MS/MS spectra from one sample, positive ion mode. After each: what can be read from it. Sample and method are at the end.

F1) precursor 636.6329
strong (>30%): 264.2705 278.2855 [C19H36N+]
medium (5-30%): 250.2543 [C17H32N+] 252.2683 [C17H34N+] 265.2755 266.2831 279.2876 282.2814 296.2984 618.6216 [C41H80NO2+ (H2O lost)]
Assignment: Fragments are those of a ceramide. Mass fits Cer 41:1;O2, C41H81NO3, as [M+H]+. Observed at 9.9 min.

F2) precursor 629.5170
strong (>30%): 309.2589 [C23H33+] 337.2560 355.2642 [C24H35O2+]
medium (5-30%): 145.1008 [C11H13+] 147.1169 [C11H15+] 149.1333 [C11H17+] 227.1438 [C16H19O+] 245.1546 [C16H21O2+] 310.2612 356.2672
Assignment: C40H69O5+; most likely C40H68O5 as [M+H]+. No structure assigned. Likely class: Steroids and steroid derivatives. (p = 0.93). Observed at 9.6 min.
Candidates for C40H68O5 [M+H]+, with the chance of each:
CCCCCCCCCCCCCCCC(=O)OC1CCC2(C)C(CCC3C2CC(=O)C2(C)C(C(C)CCC(=O)O)CCC32)C1 (in silico), p=15%
CCCCCCCCCCCCCCCC(=O)OC(=O)CCC(C)C1CCC2C3CCC4CC(O)CCC4(C)C3CC(=O)C12C (in silico), p=3%
not listed, p=82%

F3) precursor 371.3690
strong (>30%): 81.0712 95.0859 [C7H11+] 107.0873 109.1016 [C8H13+] 121.1013 [C9H13+] 123.1178 [C9H15+] 135.1169 [C10H15+] 149.1331 [C11H17+] 163.1483 [C12H19+] 189.1663
Assignment: Composition C27H47+; not identified further. Likely class: Steroids and steroid derivatives. (p = 1.00). Observed at 9.6 min.

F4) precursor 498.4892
strong (>30%): 187.0361 228.2323 [C14H30NO+] 252.2696 [C17H34N+] 270.2800 [C17H36NO+] 480.4780 [C31H62NO2+ (H2O lost)]
medium (5-30%): 188.0407 256.2633 [C16H34NO+] 271.2809 462.4680 [C31H60NO+ (2 H2O lost)] 481.4822
Assignment: C31H64NO3+; most likely C31H63NO3 as [M+H]+. No structure assigned. Likely class: Sphingolipids. (p = 0.95). Observed at 8.9 min.

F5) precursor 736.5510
strong (>30%): 454.2960 [C28H40NO4+] 736.5509 [precursor]
medium (5-30%): 339.2711 414.3038 455.2994 699.4953 734.5426 734.5940
weak (<5%): 436.2894 733.5192
Assignment: C44H75NNaO6+; most likely C44H75NO6 as [M+Na]+. No structure assigned. Likely class: Steroids and steroid derivatives. (p = 0.93). Observed at 9.0 min.
Candidates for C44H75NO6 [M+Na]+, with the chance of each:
CCCCCCCCC=CCCCCCCCC(=O)OC1CCC2(C)C(CCC3C2CC(O)C2(C)C(C(C)CCC(=O)NCC(=O)O)CCC32)C1 (in silico), p=8%
CCCCCCCCC=CCCCCCCCC(=O)OC1CC2C(CCC3CC(O)CCC32C)C2CCC(C(C)CCC(=O)NCC(=O)O)C12C (in silico), p=5%
CCCCCCCCC=CCCCCCCCC(=O)OC1CC2CC(O)CCC2(C)C2CCC3(C)C(C(C)CCC(=O)NCC(=O)O)CCC3C12 (in silico), p=3%
not listed, p=84%

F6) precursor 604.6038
strong (>30%): 264.2692 [C18H34N+] 601.5199
medium (5-30%): 179.0016 194.9961 197.0115 236.2379 [C16H30N+] 252.2680 [C17H34N+] 265.2729 282.2811 602.5122
Assignment: ceramide; Cer 18:1;O2/22:0; C40H79NO3; [M+H-H2O]+. Observed at 8.9 min.

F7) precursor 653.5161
strong (>30%): 309.2587 [C23H33+] 337.2538 [C24H33O+] 355.2645 [C24H35O2+]
medium (5-30%): 145.1017 [C11H13+] 149.1325 [C11H17+] 245.1553 310.2617 338.2544 356.2675 357.2772
Assignment: C42H69O5+; most likely C42H68O5 as [M+H]+. No structure assigned. Likely class: Steroids and steroid derivatives. (p = 0.90). Observed at 9.2 min.
Candidates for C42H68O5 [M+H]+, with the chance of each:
CCCCCC=CCC=CCCCCCCCC(=O)OC1CCC2(C)C(CCC3C2CC(=O)C2(C)C(C(C)CCC(=O)O)CCC32)C1 (in silico), p=21%
not listed, p=79%

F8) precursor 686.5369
strong (>30%): 309.2584 [C23H33+] 337.2534 [C24H33O+] 355.2650 [C24H35O2+] 430.2959 [C26H40NO4+]
medium (5-30%): 145.1014 [C11H13+] 149.1319 [C11H17+] 310.2619 338.2564 356.2688 463.3591
Assignment: C42H72NO6+; most likely C42H71NO6 as [M+H]+. No structure assigned. Likely class: Steroids and steroid derivatives. (p = 0.95). Observed at 9.1 min.
Candidates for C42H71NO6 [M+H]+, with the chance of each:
CCCCCCCCCCCCCCCC(=O)OC1CCC2(C)C(CCC3C2CC(=O)C2(C)C(C(C)CCC(=O)NCC(=O)O)CCC32)C1 (in silico), p=18%
not listed, p=82%

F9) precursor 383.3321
strong (>30%): 383.3301
medium (5-30%): 107.0860 [C8H11+] 135.1181 149.1323 [C11H17+] 161.0971 [C11H13O+] 163.1498 175.1114 [C12H15O+] 187.1261 247.2441 381.3282
Assignment: Composition C27H43O+; not identified further. Likely class: Steroids and steroid derivatives. (p = 0.94). Observed at 8.9 min.
Candidates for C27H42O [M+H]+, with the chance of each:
Cholest-4,6-Dien-3-One, CC(C)CCCC(C)C1CCC2C3C=CC4=CC(=O)CCC4(C)C3CCC12C, p=37%
CC(C)CCCC(C)C1CCC2C3=CC=C4CC(=O)CCC4(C)C3CCC21C, p=30%
not listed, p=33%

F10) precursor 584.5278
strong (>30%): 252.2706 270.2803 [C17H36NO+] 524.5070 [C33H66NO3+ (C2H4O2 lost)] 525.5098 558.0206
medium (5-30%): 240.2690 [C16H34N+] 272.2593 [C16H34NO2+] 506.4933 [C33H64NO2+ (C2H6O3 lost)] 507.4983 566.5165 [C35H68NO4+ (H2O lost)]
Assignment: C35H70NO5+; most likely C35H69NO5 as [M+H]+. No structure assigned. (p = 0.95). Observed at 9.6 min.

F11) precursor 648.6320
strong (>30%): 262.2546 [C18H32N+]
medium (5-30%): 250.2543 [C17H32N+] 263.2586 264.2698 [C18H34N+] 280.2639 [C18H34NO+] 630.6167 [C42H80NO2+ (H2O lost)]
weak (<5%): 281.2675 282.2813 309.2589 631.6206
Assignment: C42H82NO3+; most likely C42H81NO3 as [M+H]+. No structure assigned. (p = 0.96). Observed at 9.3 min.

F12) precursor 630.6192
strong (>30%): 264.2686 [C18H34N+]
medium (5-30%): 252.2698 [C17H34N+] 265.2731 266.2512 282.2794 [C18H36NO+] 294.2419 [C18H32NO2+]
weak (<5%): 237.2220 [C16H29O+] 357.2803 627.4943 630.6170 [precursor]
Assignment: Lipid: Cer 18:1;O2/24:1 (C42H81NO3, [M+H-H2O]+). Observed at 8.8 min.
